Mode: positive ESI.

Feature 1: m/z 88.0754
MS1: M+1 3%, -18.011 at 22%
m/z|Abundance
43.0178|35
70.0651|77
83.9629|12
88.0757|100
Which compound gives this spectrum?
The ion is C4H10NO+. Possibly formed in the source. tR 9.9 min. CE 50.
Peak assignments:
43.0178: C2H3O+ (loss of C2H7N)
70.0651: C4H8N+ (loss of H2O)
88.0757: C4H10NO+ (precursor)

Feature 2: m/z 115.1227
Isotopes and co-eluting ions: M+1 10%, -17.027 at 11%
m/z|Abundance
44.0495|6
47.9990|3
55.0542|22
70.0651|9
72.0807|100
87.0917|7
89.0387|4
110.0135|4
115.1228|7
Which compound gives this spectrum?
Ion C6H15N2+, likely [M+H]+ of C6H14N2; structure open. tR 10.0 min. CE 50.
Ranked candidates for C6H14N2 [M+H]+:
5% 2,4,5-trimethylimidazolidine, CC1NC(C)C(C)N1
4% 2-methyl-1,3-diazepane, CC1NCCCCN1
4% N'-ethenylbutane-1,4-diamine, C=CNCCCCN
3% 2-(aziridin-1-yl)-2-methylpropan-1-amine, CC(C)(CN)N1CC1
84% not listed
Peak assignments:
44.0495: C2H6N+ (loss of C4H9N)
55.0542: C4H7+ (loss of C2H8N2)
70.0651: C4H8N+ (loss of C2H7N)
72.0807: C4H10N+ (loss of C2H5N)
87.0917: C4H11N2+ (loss of C2H4)
115.1228: C6H15N2+ (precursor)

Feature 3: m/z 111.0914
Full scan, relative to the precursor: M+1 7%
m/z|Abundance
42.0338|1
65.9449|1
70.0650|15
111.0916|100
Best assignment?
The ion is C6H11N2+. tR 10.0 min. CE 50.
Peak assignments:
42.0338: C2H4N+ (loss of C4H7N)
70.0650: C4H8N+ (loss of C2H3N)
111.0916: C6H11N2+ (precursor)

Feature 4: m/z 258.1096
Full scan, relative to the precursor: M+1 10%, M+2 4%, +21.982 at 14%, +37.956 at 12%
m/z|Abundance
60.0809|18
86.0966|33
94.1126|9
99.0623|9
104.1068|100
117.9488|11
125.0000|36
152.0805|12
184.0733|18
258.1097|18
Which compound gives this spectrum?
[M+H]+ of Glycero-3-phosphocholine (C8H20NO6P); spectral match. C[N+](C)(C)CCOP(=O)([O-])OCC(O)CO. Compound class: Lipids and lipid-like molecules > Glycerophospholipids. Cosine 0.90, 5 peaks. tR 10.1 min. CE 50.
Peak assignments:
60.0809: C3H10N+ (loss of C5H11O6P)
86.0966: C5H12N+ (loss of C3H9O6P)
104.1068: C5H14NO+ (loss of C3H7O5P)
125.0000: C2H6O4P+ (loss of C6H15NO2)
184.0733: C5H15NO4P+ (loss of C3H6O2)
258.1097: C8H21NO6P+ (precursor)

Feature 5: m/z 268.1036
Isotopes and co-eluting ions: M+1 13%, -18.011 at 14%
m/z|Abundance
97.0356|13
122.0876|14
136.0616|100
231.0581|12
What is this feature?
The ion is C10H14N5O4+. tR 9.9 min. CE 50.
Ranked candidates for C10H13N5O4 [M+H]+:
14% 2-(hydroxymethyl)-5-(2-imino-1H-purin-9-yl)oxolane-3,4-diol, N=c1nc2c(c[nH]1)ncn2C1OC(CO)C(O)C1O
6% Adenosine, Nc1ncnc2c1ncn2C1OC(CO)C(O)C1O
4% 2-(6-aminopurin-9-yl)oxane-3,4,5-triol, Nc1ncnc2c1ncn2C1OCC(O)C(O)C1O
76% not listed
Peak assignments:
136.0616: C5H6N5+ (loss of C5H8O4)

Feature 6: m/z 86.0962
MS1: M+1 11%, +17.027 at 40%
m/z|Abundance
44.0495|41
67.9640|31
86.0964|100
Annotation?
The ion is C5H12N+. Possibly formed in the source. tR 10.0 min. CE 50.
Peak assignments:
44.0495: C2H6N+ (loss of C3H6)
86.0964: C5H12N+ (precursor)

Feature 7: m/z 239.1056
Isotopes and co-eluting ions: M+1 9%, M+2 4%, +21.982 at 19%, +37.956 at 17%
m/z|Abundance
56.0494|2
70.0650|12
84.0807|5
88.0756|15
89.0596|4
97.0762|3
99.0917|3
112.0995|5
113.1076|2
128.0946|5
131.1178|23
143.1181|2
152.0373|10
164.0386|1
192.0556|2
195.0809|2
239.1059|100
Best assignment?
C8H18N2O4S, seen as [M+H]+. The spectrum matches 4-(2-Hydroxyethyl)-1-piperazineethanesulfonic acid, O=S(=O)([O-])CCN1CC[NH+](CCO)CC1 (MSI level 2). Class: Diazinanes. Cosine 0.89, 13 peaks. tR 10.0 min. CE 50.
Peak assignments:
70.0650: C4H8N+ (loss of C4H11NO4S)
84.0807: C5H10N+ (loss of C3H9NO4S)
88.0756: C4H10NO+ (loss of C4H9NO3S)
97.0762: C5H9N2+ (loss of C3H10O4S)
99.0917: C5H11N2+ (loss of C3H8O4S)
131.1178: C6H15N2O+ (loss of C2H4O3S)
143.1181: C7H15N2O+ (loss of CH4O3S)
152.0373: C4H10NO3S+ (loss of C4H9NO)
239.1059: C8H19N2O4S+ (precursor)

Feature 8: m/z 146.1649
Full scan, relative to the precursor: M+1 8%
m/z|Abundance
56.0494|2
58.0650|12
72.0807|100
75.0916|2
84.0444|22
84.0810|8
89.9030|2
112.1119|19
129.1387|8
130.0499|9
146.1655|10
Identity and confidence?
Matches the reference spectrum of spermidine. Formula C7H19N3, ion [M+H]+, structure NCCCCNCCCN. Compound class: Organic nitrogen compounds > Organonitrogen compounds. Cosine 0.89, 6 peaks. tR 9.9 min. CE 50.
Peak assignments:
58.0650: C3H8N+ (loss of C4H12N2)
72.0807: C4H10N+ (*CCCCN)
75.0916: C3H11N2+ (loss of C4H9N)
129.1387: C7H17N2+ (loss of NH3)
146.1655: C7H20N3+ (precursor)

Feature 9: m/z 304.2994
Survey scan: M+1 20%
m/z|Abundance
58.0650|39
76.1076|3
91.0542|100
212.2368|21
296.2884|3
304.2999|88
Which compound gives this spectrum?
The ion is C21H38N+. Likely class: Benzene and substituted derivatives. tR 10.1 min. CE 50.
Peak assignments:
58.0650: C3H8N+
91.0542: C7H7+
212.2368: C14H30N+ (loss of C7H8)
304.2999: C21H38N+ (precursor)

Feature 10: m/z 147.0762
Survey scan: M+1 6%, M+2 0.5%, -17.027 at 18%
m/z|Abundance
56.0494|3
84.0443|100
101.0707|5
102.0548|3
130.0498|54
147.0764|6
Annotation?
Neutral formula C5H10N2O3 ([M+H]+); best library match Glutamine, SMILES N=C(O)CCC(N)C(=O)O. Class: Carboxylic acids and derivatives. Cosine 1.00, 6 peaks. tR 10.0 min. CE 50.
Peak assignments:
56.0494: C3H6N+ (loss of C2H5NO3)
84.0443: C4H6NO+ (loss of CH5NO2)
101.0707: C4H9N2O+ (loss of CH2O2)
102.0548: C4H8NO2+ (loss of CH3NO)
130.0498: C5H8NO3+ (loss of NH3)
147.0764: C5H11N2O3+ (precursor)

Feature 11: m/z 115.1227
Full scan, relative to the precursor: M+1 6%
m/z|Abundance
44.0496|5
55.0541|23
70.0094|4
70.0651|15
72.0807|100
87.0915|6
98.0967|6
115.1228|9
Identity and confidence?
Ion C6H15N2+, likely [M+H]+ of C6H14N2; structure open. tR 9.9 min. CE 50.
Ranked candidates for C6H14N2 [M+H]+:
5% 2,4,5-trimethylimidazolidine, CC1NC(C)C(C)N1
4% 2-methyl-1,3-diazepane, CC1NCCCCN1
4% N'-ethenylbutane-1,4-diamine, C=CNCCCCN
3% 2-(aziridin-1-yl)-2-methylpropan-1-amine, CC(C)(CN)N1CC1
84% not listed
Peak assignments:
44.0496: C2H6N+ (loss of C4H9N)
55.0541: C4H7+ (loss of C2H8N2)
70.0651: C4H8N+ (loss of C2H7N)
72.0807: C4H10N+ (loss of C2H5N)
87.0915: C4H11N2+ (loss of C2H4)
98.0967: C6H12N+ (loss of NH3)
115.1228: C6H15N2+ (precursor)

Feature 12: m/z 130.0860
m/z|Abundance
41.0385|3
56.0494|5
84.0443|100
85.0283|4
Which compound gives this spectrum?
Ion C6H12NO2+, likely [M+H]+ of C6H11NO2; structure open. Likely class: Carboxylic acids and derivatives. tR 10.0 min. CE 50.
Ranked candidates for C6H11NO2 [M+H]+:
36% Pipecolic acid, O=C(O)C1CCCCN1
64% not listed
Peak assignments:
56.0494: C3H6N+ (loss of C3H6O2)
84.0443: C4H6NO+ (loss of C2H6O)
85.0283: C4H5O2+ (loss of C2H7N)

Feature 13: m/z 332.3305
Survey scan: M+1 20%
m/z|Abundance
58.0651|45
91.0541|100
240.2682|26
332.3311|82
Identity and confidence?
The ion is C23H42N+. Likely class: Benzene and substituted derivatives. tR 10.0 min. CE 50.
Peak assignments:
58.0651: C3H8N+
91.0541: C7H7+
240.2682: C16H34N+ (loss of C7H8)
332.3311: C23H42N+ (precursor)

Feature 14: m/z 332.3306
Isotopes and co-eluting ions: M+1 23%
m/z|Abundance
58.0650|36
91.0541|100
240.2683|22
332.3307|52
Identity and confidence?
Benzyl-dimethyl-tetradecylammonium, CCCCCCCCCCCCCC[N+](C)(C)Cc1ccccc1 or a close isomer (C23H42N, [M]+). Likely class: Benzene and substituted derivatives. tR 10.0 min. CE 50.
Ranked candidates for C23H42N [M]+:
96% Benzyl-dimethyl-tetradecylammonium, CCCCCCCCCCCCCC[N+](C)(C)Cc1ccccc1
4% not listed
Peak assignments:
58.0650: C3H8N+
91.0541: C7H7+
240.2683: C16H34N+ (loss of C7H8)
332.3307: C23H42N+ (precursor)

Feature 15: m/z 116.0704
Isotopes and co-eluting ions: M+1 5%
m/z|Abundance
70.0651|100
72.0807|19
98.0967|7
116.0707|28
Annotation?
Best structure, with high confidence: Proline, O=C(O)C1CCCN1 (C5H9NO2, [M+H]+). Likely class: Carboxylic acids and derivatives. tR 10.0 min. CE 50.
Ranked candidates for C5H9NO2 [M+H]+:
96% Proline, O=C(O)C1CCCN1
4% not listed
Peak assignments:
70.0651: C4H8N+ pyrrolinium (proline/pyrrolidine immonium)
72.0807: C4H10N+ (loss of CO2)
116.0707: C5H10NO2+ (precursor)

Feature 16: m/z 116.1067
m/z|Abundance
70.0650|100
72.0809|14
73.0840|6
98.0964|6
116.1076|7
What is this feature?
The ion is C6H14NO+. tR 9.9 min. CE 50.
Peak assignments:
70.0650: C4H8N+ (loss of C2H6O)
72.0809: C4H10N+ (loss of C2H4O)
98.0964: C6H12N+ (loss of H2O)
116.1076: C6H14NO+ (precursor)

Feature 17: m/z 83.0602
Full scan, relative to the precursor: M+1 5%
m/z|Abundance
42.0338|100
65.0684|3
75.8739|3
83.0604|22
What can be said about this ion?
The ion is C4H7N2+. tR 10.0 min. CE 50.
Peak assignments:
42.0338: C2H4N+ (loss of C2H3N)
83.0604: C4H7N2+ (precursor)

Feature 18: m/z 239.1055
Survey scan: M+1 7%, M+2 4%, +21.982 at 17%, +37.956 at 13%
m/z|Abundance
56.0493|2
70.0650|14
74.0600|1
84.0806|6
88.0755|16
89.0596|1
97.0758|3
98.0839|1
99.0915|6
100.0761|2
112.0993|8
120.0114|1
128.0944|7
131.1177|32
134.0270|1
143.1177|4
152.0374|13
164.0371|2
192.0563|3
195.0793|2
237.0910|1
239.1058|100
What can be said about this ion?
4-(2-Hydroxyethyl)-1-piperazineethanesulfonic acid, C8H18N2O4S, [M+H]+, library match (level 2). SMILES C(CO)[NH+]1CCN(CCS(=O)(=O)[O-])CC1. Class: Diazinanes. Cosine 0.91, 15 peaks. tR 10.0 min. CE 50.
Peak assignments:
70.0650: C4H8N+ (loss of C4H11NO4S)
84.0806: C5H10N+ (loss of C3H9NO4S)
88.0755: C4H10NO+ (loss of C4H9NO3S)
97.0758: C5H9N2+ (loss of C3H10O4S)
99.0915: C5H11N2+ (loss of C3H8O4S)
100.0761: C5H10NO+ (loss of C3H9NO3S)
131.1177: C6H15N2O+ (loss of C2H4O3S)
143.1177: C7H15N2O+ (loss of CH4O3S)
152.0374: C4H10NO3S+ (loss of C4H9NO)
164.0371: C5H10NO3S+ (loss of C3H9NO)
195.0793: C6H15N2O3S+ (loss of C2H4O)
239.1058: C8H19N2O4S+ (precursor)

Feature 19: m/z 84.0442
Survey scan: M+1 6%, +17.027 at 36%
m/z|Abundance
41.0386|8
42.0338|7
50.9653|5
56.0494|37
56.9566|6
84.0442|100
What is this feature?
The ion is C4H6NO+. tR 9.9 min. CE 50.
Peak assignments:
41.0386: C3H5+ (loss of HNCO)
42.0338: C2H4N+ (loss of C2H2O)
56.0494: C3H6N+ (loss of CO)
84.0442: C4H6NO+ (precursor)

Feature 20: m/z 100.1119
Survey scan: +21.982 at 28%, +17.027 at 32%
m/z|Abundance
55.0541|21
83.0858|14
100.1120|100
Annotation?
The ion is C6H14N+. tR 10.0 min. CE 50.
Peak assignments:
55.0541: C4H7+ (loss of C2H7N)
83.0858: C6H11+ (loss of NH3)
100.1120: C6H14N+ (precursor)

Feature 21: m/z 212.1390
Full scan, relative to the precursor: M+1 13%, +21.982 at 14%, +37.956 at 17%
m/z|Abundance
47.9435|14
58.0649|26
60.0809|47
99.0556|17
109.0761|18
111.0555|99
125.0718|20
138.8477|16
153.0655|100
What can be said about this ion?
The ion is C10H18N3O2+. tR 10.1 min. CE 50.
Peak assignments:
58.0649: C3H8N+ (loss of C7H10N2O2)
60.0809: C3H10N+ (loss of C7H8N2O2)
99.0556: C4H7N2O+ (loss of C6H11NO)
109.0761: C6H9N2+ (loss of C4H9NO2)
111.0555: C5H7N2O+ (loss of C5H11NO)
125.0718: C6H9N2O+ (loss of C4H9NO)
153.0655: C7H9N2O2+ (loss of C3H9N)

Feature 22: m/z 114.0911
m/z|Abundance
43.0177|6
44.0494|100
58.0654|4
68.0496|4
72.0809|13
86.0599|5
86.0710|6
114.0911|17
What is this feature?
The ion is C6H12NO+. tR 10.0 min. CE 50.
Peak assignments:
43.0177: C2H3O+ (loss of C4H9N)
44.0494: C2H6N+ (loss of C4H6O)
72.0809: C4H10N+ (loss of C2H2O)
86.0599: C4H8NO+ (loss of C2H4)
114.0911: C6H12NO+ (precursor)

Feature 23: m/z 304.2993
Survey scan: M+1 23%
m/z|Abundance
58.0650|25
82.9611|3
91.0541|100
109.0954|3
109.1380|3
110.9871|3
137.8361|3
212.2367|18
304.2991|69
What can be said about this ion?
The ion is C21H38N+. Likely class: Benzene and substituted derivatives. tR 10.0 min. CE 50.
Peak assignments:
58.0650: C3H8N+
91.0541: C7H7+
212.2367: C14H30N+ (loss of C7H8)
304.2991: C21H38N+ (precursor)

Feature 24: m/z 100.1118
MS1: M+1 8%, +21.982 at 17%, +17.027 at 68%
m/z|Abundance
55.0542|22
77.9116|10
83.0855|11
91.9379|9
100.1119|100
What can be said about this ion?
The ion is C6H14N+. tR 9.9 min. CE 50.
Peak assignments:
55.0542: C4H7+ (loss of C2H7N)
83.0855: C6H11+ (loss of NH3)
100.1119: C6H14N+ (precursor)

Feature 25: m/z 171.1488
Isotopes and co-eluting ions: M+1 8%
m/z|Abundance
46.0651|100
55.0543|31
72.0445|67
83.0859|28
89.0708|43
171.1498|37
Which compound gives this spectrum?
Best structure, with high confidence: 3-Cyclohexyl-1,1-dimethylurea, CN(C)C(=O)NC1CCCCC1 (C9H18N2O, [M+H]+). Likely class: Organic carbonic acids and derivatives. tR 10.0 min. CE 50.
Ranked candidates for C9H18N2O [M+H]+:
92% 3-Cyclohexyl-1,1-dimethylurea, CN(C)C(=O)NC1CCCCC1
8% not listed
Peak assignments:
46.0651: C2H8N+ (loss of C7H11NO)
55.0543: C4H7+ (loss of C5H12N2O)
72.0445: C3H6NO+ (loss of C6H13N)
83.0859: C6H11+ (*C1CCCCC1)
89.0708: C3H9N2O+ (loss of C6H10)
171.1498: C9H19N2O+ (precursor)

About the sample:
Source: Plasmodium falciparum in human red blood cells
Acquired on: Thermo Orbitrap Exploris 240
Treatment: vehicle (DMSO)
Time: 8 h
Health: infected
Strain: PfD7-GFP
Material: red blood cells
Sample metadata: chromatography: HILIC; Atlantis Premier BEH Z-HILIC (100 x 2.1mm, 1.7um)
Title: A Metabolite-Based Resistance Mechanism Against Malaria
